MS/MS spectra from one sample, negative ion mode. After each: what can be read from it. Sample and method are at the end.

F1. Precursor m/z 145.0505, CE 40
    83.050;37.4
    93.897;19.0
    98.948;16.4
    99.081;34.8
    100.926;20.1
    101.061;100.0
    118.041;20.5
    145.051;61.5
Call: Composition C6H9O4-; not identified further. Likely class: Fatty Acyls. Retention time: 1348 s.
Peaks:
- 83.050 = C5H7O- loss of CH2O3
- 101.061 = C5H9O2- loss of CO2
- 145.051 = C6H9O4- precursor

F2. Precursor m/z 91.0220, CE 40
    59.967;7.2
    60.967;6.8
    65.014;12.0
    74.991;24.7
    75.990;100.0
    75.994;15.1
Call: Not annotated. Retention time: 1348 s.

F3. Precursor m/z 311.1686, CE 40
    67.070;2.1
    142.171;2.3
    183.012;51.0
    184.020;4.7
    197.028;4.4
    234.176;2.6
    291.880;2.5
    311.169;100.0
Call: Composition C17H27O3S-; not identified further. Likely class: Benzene and substituted derivatives. Retention time: 1343 s.
Peaks:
- 183.012 = C8H7O3S-
- 197.028 = C9H9O3S-
- 311.169 = C17H27O3S- precursor

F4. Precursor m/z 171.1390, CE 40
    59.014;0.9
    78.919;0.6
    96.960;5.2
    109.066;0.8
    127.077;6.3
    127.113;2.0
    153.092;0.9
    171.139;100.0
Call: C10H19O2-; most likely C10H20O2 as [M-H]-. No structure assigned. Retention time: 1347 s.
Peaks:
- 59.014 = C2H3O2-
- 109.066 = C7H9O- loss of C3H10O
- 127.077 = C7H11O2- loss of C3H8
- 127.113 = C8H15O- loss of C2H4O
- 171.139 = C10H19O2- precursor

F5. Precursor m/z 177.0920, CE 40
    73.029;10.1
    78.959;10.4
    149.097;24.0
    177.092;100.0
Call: C11H13O2-; most likely C11H14O2 as [M-H]-. No structure assigned. Retention time: 1344 s.
Peaks:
- 73.029 = C3H5O2-
- 149.097 = C10H13O- loss of CO
- 177.092 = C11H13O2- precursor
Candidates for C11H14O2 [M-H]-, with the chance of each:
- 4-tert-Butylbenzoic acid, CC(C)(C)c1ccc(C(=O)O)cc1: 0.14
- 3-tert-Butyl-2-hydroxybenzaldehyde, CC(C)(C)c1cccc(C=O)c1O: 0.04
- 5-tert-butyl-2-hydroxybenzaldehyde, CC(C)(C)c1ccc(O)c(C=O)c1: 0.04
- not listed: 0.78

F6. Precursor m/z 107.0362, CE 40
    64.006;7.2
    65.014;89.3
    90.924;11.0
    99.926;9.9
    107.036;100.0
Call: C4H3N4-; most likely C4H4N4 as [M-H]-. No structure assigned. Retention time: 1340 s.
Peaks:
- 65.014 = C3HN2- loss of CH2N2
- 107.036 = C4H3N4- precursor

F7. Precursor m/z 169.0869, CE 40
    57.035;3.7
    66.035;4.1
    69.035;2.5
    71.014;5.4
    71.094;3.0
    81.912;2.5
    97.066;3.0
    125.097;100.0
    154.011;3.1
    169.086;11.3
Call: C9H13O3-; most likely C9H14O3 as [M-H]-. No structure assigned. Retention time: 1343 s.
Peaks:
- 71.014 = C3H3O2- loss of C6H10O
- 125.097 = C8H13O- loss of CO2
- 169.086 = C9H13O3- precursor
Candidates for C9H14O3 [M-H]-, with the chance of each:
- CC(=O)C1CC(C(=O)O)C1(C)C: 0.07
- 2,2-dimethyl-4-oxocyclohexane-1-carboxylic acid, CC1(C)CC(=O)CCC1C(=O)O: 0.07
- 3,3-dimethyl-4-oxocyclohexane-1-carboxylic acid, CC1(C)CC(C(=O)O)CCC1=O: 0.05
- 2,2-dimethyl-5-oxocyclohexane-1-carboxylic acid, CC1(C)CCC(=O)CC1C(=O)O: 0.04
- 1-methyl-2-oxabicyclo[2.2.2]octane-3-carboxylic acid, CC12CCC(CC1)C(C(=O)O)O2: 0.03
- not listed: 0.74

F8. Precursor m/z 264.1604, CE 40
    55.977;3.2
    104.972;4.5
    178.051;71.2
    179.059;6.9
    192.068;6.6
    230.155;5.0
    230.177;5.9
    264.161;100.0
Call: C15H22NO3-; most likely C15H23NO3 as [M-H]-. No structure assigned. Retention time: 1342 s.
Peaks:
- 178.051 = C9H8NO3- loss of C6H14
- 264.161 = C15H22NO3- precursor

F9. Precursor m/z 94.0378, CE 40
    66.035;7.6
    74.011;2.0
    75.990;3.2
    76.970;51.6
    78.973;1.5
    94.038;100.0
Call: Unassigned. Retention time: 1346 s.

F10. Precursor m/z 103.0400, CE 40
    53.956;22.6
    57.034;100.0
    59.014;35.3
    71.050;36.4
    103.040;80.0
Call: Composition C4H7O3-; not identified further. Retention time: 1343 s.
Peaks:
- 57.034 = C3H5O- loss of CH2O2
- 59.014 = C2H3O2- loss of C2H4O
- 103.040 = C4H7O3- precursor

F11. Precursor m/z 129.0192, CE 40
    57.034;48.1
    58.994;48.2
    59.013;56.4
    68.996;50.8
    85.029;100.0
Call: Composition C5H5O4-; not identified further. Retention time: 1339 s.
Peaks:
- 57.034 = C3H5O- loss of C2O3
- 59.013 = C2H3O2- loss of C3H2O2
- 85.029 = C4H5O2- loss of CO2

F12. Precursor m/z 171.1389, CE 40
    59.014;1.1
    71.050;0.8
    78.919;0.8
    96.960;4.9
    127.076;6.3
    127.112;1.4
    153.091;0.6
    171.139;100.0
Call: C10H19O2-; most likely C10H20O2 as [M-H]-. No structure assigned. Retention time: 1336 s.
Peaks:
- 59.014 = C2H3O2-
- 71.050 = C4H7O-
- 127.076 = C7H11O2- loss of C3H8
- 127.112 = C8H15O- loss of C2H4O
- 171.139 = C10H19O2- precursor

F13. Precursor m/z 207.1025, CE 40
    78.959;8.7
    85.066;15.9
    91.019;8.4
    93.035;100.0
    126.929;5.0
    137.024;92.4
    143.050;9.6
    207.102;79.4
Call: C12H15O3-; most likely C12H16O3 as [M-H]-. No structure assigned. Likely class: Benzene and substituted derivatives. Retention time: 1339 s.
Peaks:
- 85.066 = C5H9O-
- 93.035 = C6H5O-
- 137.024 = C7H5O3- loss of C5H10
- 143.050 = C10H7O- loss of C2H8O2
- 207.102 = C12H15O3- precursor
Candidates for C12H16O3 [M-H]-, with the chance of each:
- Isoamyl salicylate, CC(C)CCOC(=O)c1ccccc1O: 0.36
- Amyl salicylate, CCCCCOC(=O)c1ccccc1O: 0.21
- 2-methylbutyl 2-hydroxybenzoate, CCC(C)COC(=O)c1ccccc1O: 0.04
- not listed: 0.39

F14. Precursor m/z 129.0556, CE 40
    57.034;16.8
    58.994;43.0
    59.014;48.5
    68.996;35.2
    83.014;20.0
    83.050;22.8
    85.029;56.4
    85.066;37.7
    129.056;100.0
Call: Composition C6H9O3-; not identified further. Retention time: 1340 s.
Peaks:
- 57.034 = C3H5O- loss of C3H4O2
- 59.014 = C2H3O2- loss of C4H6O
- 83.014 = C4H3O2- loss of C2H6O
- 83.050 = C5H7O- loss of CH2O2
- 85.029 = C4H5O2- loss of C2H4O
- 85.066 = C5H9O- loss of CO2
- 129.056 = C6H9O3- precursor

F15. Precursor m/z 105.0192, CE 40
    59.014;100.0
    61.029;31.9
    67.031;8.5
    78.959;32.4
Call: Composition C3H5O4-; not identified further. Retention time: 1340 s.
Peaks:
- 59.014 = C2H3O2- loss of CH2O2
- 61.029 = C2H5O2- loss of CO2

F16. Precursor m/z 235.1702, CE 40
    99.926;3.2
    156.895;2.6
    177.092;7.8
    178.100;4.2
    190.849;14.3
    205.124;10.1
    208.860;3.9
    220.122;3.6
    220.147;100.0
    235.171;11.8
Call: C15H23O2-; most likely C15H24O2 as [M-H]-. No structure assigned. Likely class: Phenols. Retention time: 1341 s.
Peaks:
- 177.092 = C11H13O2- loss of C4H10
- 205.124 = C13H17O2- loss of C2H6
- 220.147 = C14H20O2-•
- 235.171 = C15H23O2- precursor
Candidates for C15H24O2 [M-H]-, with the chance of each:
- 2,6-di-tert-butyl-4-methoxyphenol, COc1cc(C(C)(C)C)c(O)c(C(C)(C)C)c1: 0.31
- 2,5-Di-tert-butyl-4-methoxyphenol, COc1cc(C(C)(C)C)c(O)cc1C(C)(C)C: 0.16
- not listed: 0.53

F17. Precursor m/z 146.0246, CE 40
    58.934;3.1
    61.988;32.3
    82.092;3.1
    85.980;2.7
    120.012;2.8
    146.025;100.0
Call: Unassigned. Retention time: 1347 s.

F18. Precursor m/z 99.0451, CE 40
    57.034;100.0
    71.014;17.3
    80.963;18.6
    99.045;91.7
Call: C5H7O2-; most likely C5H8O2 as [M-H]-. No structure assigned. Likely class: Organooxygen compounds. Retention time: 1341 s.
Peaks:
- 57.034 = C3H5O- loss of C2H2O
- 71.014 = C3H3O2- loss of C2H4
- 99.045 = C5H7O2- precursor
Candidates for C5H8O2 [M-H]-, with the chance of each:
- penta-1,4-diene-2,4-diol, C=C(O)CC(=C)O: 0.30
- not listed: 0.70

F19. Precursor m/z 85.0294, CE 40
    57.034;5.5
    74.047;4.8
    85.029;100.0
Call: Composition C4H5O2-; not identified further. Another ion of the same compound would help confirm this. Retention time: 1339 s.
Peaks:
- 57.034 = C3H5O- loss of CO
- 85.029 = C4H5O2- precursor

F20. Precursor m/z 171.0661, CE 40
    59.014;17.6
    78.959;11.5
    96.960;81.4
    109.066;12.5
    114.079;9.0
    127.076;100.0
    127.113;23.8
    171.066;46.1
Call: Composition C8H11O4-; not identified further. Retention time: 1338 s.
Peaks:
- 59.014 = C2H3O2-
- 109.066 = C7H9O- loss of CH2O3
- 127.076 = C7H11O2- loss of CO2
- 171.066 = C8H11O4- precursor

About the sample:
Acquired on: Thermo Q Exactive HF-X Orbitrap
Method: data-dependent MS/MS, negative mode
Run type: pooled QC
Sample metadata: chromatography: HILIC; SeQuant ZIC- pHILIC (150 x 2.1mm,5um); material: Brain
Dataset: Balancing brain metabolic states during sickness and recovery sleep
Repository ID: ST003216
